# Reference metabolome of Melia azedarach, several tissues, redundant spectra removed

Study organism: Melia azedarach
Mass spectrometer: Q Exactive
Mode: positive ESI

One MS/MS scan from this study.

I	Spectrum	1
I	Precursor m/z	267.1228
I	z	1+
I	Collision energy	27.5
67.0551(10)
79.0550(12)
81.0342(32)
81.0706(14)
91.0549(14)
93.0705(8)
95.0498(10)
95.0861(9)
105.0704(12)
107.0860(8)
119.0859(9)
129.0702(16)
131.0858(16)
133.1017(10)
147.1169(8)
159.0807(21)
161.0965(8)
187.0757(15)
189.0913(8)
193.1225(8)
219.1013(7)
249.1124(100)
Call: The ion is C14H19O5+.
Fragment ions: 67.0551 = C5H7+; 79.0550 = C6H7+; 81.0342 = C5H5O+; 81.0706 = C6H9+; 91.0549 = C7H7+; 93.0705 = C7H9+; 95.0498 = C6H7O+; 95.0861 = C7H11+; 105.0704 = C8H9+; 107.0860 = C8H11+; 119.0859 = C9H11+; 129.0702 = C10H9+; 131.0858 = C10H11+; 133.1017 = C10H13+; 147.1169 = C11H15+; 159.0807 = C11H11O+; 161.0965 = C11H13O+; 187.0757 = C12H11O2+; 189.0913 = C12H13O2+; 193.1225 = C12H17O2+; 219.1013 = C13H15O3+; 249.1124 = C14H17O4+
